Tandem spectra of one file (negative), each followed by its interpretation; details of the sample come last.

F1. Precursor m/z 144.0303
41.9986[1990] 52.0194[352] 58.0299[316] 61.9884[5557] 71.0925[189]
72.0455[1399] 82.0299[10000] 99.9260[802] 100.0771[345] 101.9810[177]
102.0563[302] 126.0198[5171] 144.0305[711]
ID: The ion is C5H6NO4-. Confidence 1.00. Observed at 322 s. Energy setting: 77.
Peaks: 41.9986 CNO- | 72.0455 C3H6NO- | 82.0299 C4H4NO- | 126.0198 C5H4NO3- | 144.0305 precursor

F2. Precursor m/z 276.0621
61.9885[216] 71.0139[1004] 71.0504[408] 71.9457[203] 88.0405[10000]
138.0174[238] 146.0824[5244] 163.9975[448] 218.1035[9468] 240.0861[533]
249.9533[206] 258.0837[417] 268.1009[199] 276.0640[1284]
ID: The ion is C9H16ClNNaO5-. This ion alone may not settle the call. Confidence 0.98. Observed at 310 s. Energy setting: 77.
Peaks: 71.0139 C3H3O2- | 71.0504 C4H7O- | 88.0405 C3H6NO2- | 146.0824 C6H12NO3- | 218.1035 C9H16NO5- | 240.0861 C9H15NNaO5- | 276.0640 precursor

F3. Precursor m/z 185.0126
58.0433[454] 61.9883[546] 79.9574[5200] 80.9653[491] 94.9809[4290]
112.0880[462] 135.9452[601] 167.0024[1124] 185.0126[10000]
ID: The ion is C4H9O6S-. Confidence 1.00. Observed at 322 s. Energy setting: 77.
Peaks: 80.9653 HO3S- | 94.9809 CH3O3S- | 167.0024 C4H7O5S- | 185.0126 precursor

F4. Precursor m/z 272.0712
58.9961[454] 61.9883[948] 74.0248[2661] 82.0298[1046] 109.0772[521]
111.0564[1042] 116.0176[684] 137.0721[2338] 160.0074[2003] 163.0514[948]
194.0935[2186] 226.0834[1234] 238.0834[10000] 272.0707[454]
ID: Ion C10H14N3O4S-, likely [M-H]- of C10H15N3O4S; structure open. Class: Carboxylic acids and derivatives. Confidence 0.99. Observed at 319 s. Energy setting: 77.
Chance of each structure for C10H15N3O4S [M-H]-: O=C(O)CNC(=O)C(CS)NC(=O)C1CC=CN1 (in silico) (0.16) | something else (0.84)
Peaks: 58.9961 C2H3S- | 74.0248 C2H4NO2- | 82.0298 C4H4NO- | 109.0772 C6H9N2- | 111.0564 C5H7N2O- | 116.0176 C4H6NOS- | 137.0721 C7H9N2O- | 160.0074 C5H6NO3S- | 163.0514 C8H7N2O2- | 194.0935 C9H12N3O2- | 226.0834 C9H12N3O4- | 238.0834 C10H12N3O4- | 272.0707 precursor

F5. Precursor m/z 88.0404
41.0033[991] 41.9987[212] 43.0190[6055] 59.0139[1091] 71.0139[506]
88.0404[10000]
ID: The ion is C3H6NO2-. Confidence 1.00. Observed at 310 s. Energy setting: 77.
Peaks: 41.0033 C2HO- | 43.0190 C2H3O- | 59.0139 C2H3O2- | 71.0139 C3H3O2- | 88.0404 precursor

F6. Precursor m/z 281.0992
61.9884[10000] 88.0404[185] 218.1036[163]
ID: The ion is C9H17N2O8-. Confidence 0.96. Observed at 312 s. Energy setting: 77.

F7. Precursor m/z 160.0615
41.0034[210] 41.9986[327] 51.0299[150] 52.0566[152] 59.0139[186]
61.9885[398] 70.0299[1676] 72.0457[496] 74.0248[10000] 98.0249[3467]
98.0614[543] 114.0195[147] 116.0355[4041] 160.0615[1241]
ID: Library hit: CC(=O)NC(C(=O)O)C(C)O; C6H11NO4; [M-H]-. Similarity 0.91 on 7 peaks. Observed at 315 s. Energy setting: 77.
Peaks: 41.0034 C2HO- | 41.9986 CNO- cyanate | 70.0299 C3H4NO- | 72.0457 C3H6NO- | 74.0248 C2H4NO2- glycinate | 98.0249 C4H4NO2- | 116.0355 C4H6NO3- | 160.0615 precursor

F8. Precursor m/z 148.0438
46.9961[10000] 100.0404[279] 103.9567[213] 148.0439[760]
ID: Methionine, CSCCC(N)C(=O)O; C5H11NO2S, [M-H]-. No standard was run. Class: Carboxylic acids and derivatives. Confidence 0.90. Observed at 322 s. Energy setting: 77.
Chance of each structure for C5H11NO2S [M-H]-: Methionine, CSCCC(N)C(=O)O (0.90) | something else (0.10)
Peaks: 46.9961 CH3S- | 148.0439 precursor

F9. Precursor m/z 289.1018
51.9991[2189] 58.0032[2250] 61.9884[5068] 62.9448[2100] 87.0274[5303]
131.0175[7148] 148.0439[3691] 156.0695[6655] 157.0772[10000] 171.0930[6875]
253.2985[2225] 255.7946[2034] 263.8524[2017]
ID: The ion is C15H17N2O2S-. This ion alone may not settle the call. Confidence 0.91. Observed at 324 s. Energy setting: 77.
Peaks: 87.0274 C4H7S- | 131.0175 C5H7O2S- | 148.0439 C5H10NO2S- | 156.0695 C10H8N2-• | 157.0772 C10H9N2- | 171.0930 C11H11N2-

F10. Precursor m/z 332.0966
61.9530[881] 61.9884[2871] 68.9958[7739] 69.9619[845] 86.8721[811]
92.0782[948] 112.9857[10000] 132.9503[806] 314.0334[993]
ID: The ion is C11H17F3NO7-. This ion alone may not settle the call. Confidence 0.98. Observed at 316 s. Energy setting: 77.
Peaks: 68.9958 CF3- | 112.9857 C2F3O2-

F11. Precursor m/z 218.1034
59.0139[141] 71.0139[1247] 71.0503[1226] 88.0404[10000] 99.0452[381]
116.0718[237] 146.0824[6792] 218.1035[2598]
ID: [M-H]- of pantothenic acid (C9H17NO5); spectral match. OC(C(=O)NCCC(=O)O)C(C)(C)CO Stereochemistry is not determined. Class: Organooxygen compounds. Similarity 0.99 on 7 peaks. Observed at 313 s. Energy setting: 77.
Peaks: 59.0139 C2H3O2- acetate or sugar cross-ring ion | 71.0139 C3H3O2- | 71.0503 C4H7O- | 88.0404 C3H6NO2- | 99.0452 C5H7O2- | 116.0718 C5H10NO2- | 146.0824 C6H12NO3- | 218.1035 precursor

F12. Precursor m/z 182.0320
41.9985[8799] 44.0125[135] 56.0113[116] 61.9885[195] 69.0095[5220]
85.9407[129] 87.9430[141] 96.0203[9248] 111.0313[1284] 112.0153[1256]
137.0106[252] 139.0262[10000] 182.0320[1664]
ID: The ion is C5H4N5O3-. Confidence 1.00. Observed at 324 s. Energy setting: 77.
Peaks: 41.9985 CNO- | 69.0095 C2HN2O- | 96.0203 C3H2N3O- | 112.0153 C3H2N3O2- | 139.0262 C4H3N4O2- | 182.0320 precursor

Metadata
Source: Mus musculus
MS platform: Thermo orbitrap exploris 240
Material: differentiated brown adipocytes
Treatment: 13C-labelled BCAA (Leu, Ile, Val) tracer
Time: 24 h
Genotype: MBC knockout
Run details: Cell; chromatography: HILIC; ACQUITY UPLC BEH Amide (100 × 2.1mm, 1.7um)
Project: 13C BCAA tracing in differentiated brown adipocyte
